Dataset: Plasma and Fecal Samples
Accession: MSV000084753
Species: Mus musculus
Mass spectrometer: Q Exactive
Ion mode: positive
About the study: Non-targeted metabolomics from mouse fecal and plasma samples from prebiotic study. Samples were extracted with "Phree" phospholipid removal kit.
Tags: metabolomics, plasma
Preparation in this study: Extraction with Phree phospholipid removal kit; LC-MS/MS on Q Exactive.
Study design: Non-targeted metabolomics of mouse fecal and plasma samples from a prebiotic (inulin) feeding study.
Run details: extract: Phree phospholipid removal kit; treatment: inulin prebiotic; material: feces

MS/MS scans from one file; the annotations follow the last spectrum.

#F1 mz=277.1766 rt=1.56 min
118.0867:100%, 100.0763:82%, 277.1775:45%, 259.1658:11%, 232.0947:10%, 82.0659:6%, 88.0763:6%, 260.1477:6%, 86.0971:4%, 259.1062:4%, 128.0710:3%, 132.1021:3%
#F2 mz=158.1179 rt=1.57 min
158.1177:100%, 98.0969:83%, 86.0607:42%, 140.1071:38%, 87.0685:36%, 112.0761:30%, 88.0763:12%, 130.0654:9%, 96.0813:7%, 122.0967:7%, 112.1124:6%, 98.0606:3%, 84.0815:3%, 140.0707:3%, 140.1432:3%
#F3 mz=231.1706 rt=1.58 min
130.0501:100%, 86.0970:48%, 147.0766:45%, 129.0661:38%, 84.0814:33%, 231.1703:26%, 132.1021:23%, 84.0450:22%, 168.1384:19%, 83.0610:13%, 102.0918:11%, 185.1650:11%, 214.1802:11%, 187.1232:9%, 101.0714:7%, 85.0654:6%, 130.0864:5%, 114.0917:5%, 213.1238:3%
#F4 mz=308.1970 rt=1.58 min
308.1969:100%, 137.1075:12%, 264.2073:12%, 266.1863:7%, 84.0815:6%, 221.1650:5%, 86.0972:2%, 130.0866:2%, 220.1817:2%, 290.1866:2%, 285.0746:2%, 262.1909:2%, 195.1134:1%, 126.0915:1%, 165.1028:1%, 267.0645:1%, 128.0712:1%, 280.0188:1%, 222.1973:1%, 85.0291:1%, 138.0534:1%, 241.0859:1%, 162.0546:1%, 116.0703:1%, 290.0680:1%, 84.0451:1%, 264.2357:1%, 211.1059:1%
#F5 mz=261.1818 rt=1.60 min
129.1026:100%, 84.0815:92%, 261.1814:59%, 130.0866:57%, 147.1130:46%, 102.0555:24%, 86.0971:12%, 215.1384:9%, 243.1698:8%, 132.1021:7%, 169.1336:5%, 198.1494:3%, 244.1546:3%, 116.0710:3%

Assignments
F1 (277.1766): Ion C12H25N2O5+, likely [M+H]+ of C12H24N2O5; structure open. Class: Carboxylic acids and derivatives.
Assigned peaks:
m/z 277.1775 C12H25N2O5+ precursor
m/z 259.1658 C12H23N2O4+ loss of H2O
m/z 118.0867 C5H12NO2+
m/z 100.0763 C5H10NO+
m/z 88.0763 C4H10NO+
m/z 86.0971 C5H12N+
m/z 82.0659 C5H8N+
F2 (158.1179): Ion C8H16NO2+, likely [M+H]+ of C8H15NO2; structure open. Estimated probability 0.73.
Assigned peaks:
m/z 158.1177 C8H16NO2+ precursor
m/z 140.1071 C8H14NO+ loss of H2O
m/z 122.0967 C8H12N+ loss of 2 H2O
m/z 112.1124 C7H14N+ loss of CH2O2
m/z 112.0761 C6H10NO+ loss of C2H6O
m/z 98.0969 C6H12N+ loss of C2H4O2
m/z 98.0606 C5H8NO+ loss of C3H8O
m/z 96.0813 C6H10N+ loss of C2H6O2
m/z 88.0763 C4H10NO+ loss of C4H6O
m/z 86.0607 C4H8NO+ loss of C4H8O
F3 (231.1706): Ion C11H23N2O3+, likely [M+H]+ of C11H22N2O3; structure open. Class: Carboxylic acids and derivatives.
Assigned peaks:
m/z 231.1703 C11H23N2O3+ precursor
m/z 185.1650 C10H21N2O+ loss of CH2O2
m/z 168.1384 C10H18NO+ loss of CH5NO2
m/z 147.0766 C5H11N2O3+ loss of C6H12
m/z 132.1021 C6H14NO2+ loss of C5H9NO
m/z 130.0864 C6H12NO2+
m/z 130.0501 C5H8NO3+
m/z 129.0661 C5H9N2O2+
m/z 114.0917 C6H12NO+
m/z 102.0918 C5H12NO+
m/z 101.0714 C4H9N2O+
m/z 86.0970 C5H12N+
m/z 85.0654 C5H9O+
m/z 84.0814 C5H10N+
m/z 84.0450 C4H6NO+
m/z 83.0610 C4H7N2+
F4 (308.1970): Ion C16H26N3O3+, likely [M+H]+ of C16H25N3O3; structure open. Class: Carboxylic acids and derivatives.
Assigned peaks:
m/z 308.1969 C16H26N3O3+ precursor
m/z 290.1866 C16H24N3O2+ loss of H2O
m/z 266.1863 C14H24N3O2+ loss of C2H2O
m/z 264.2073 C15H26N3O+ loss of CO2
m/z 262.1909 C15H24N3O+ loss of CH2O2
m/z 222.1973 C13H24N3+ loss of C3H2O3
m/z 221.1650 C13H21N2O+ loss of C3H5NO2
m/z 220.1817 C13H22N3+ loss of C3H4O3
m/z 195.1134 C10H15N2O2+
m/z 165.1028 C9H13N2O+
m/z 162.0546 C9H8NO2+
m/z 137.1075 C8H13N2+
m/z 130.0866 C6H12NO2+
m/z 128.0712 C6H10NO2+
m/z 126.0915 C7H12NO+
m/z 116.0703 C5H10NO2+
m/z 86.0972 C5H12N+
m/z 85.0291 C4H5O2+
m/z 84.0815 C5H10N+
m/z 84.0451 C4H6NO+
Chance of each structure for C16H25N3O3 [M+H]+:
CC(=O)NC(CCCCNCCCc1cccnc1)C(=O)O (in silico): 15%
CC(=O)NC(CCCCN=c1cc(C)n(C)c(C)c1)C(=O)O (in silico): 3%
not listed: 82%
F5 (261.1818): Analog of Lys-C4:0 (CCCC(=O)NC(CCCCN)C(=O)O); mass difference +44.0262, +C2H4O. That gives C12H24N2O4 ([M+H]+). The link is tentative.
Assigned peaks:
m/z 261.1814 C12H25N2O4+ precursor
m/z 244.1546 C12H22NO4+ loss of NH3
m/z 243.1698 C12H23N2O3+ loss of H2O
m/z 198.1494 C11H20NO2+ loss of CH5NO2
m/z 147.1130 C6H15N2O2+
m/z 132.1021 C6H14NO2+
m/z 130.0866 C6H12NO2+
m/z 129.1026 C6H13N2O+
m/z 116.0710 C5H10NO2+
m/z 86.0971 C5H12N+
m/z 84.0815 C5H10N+
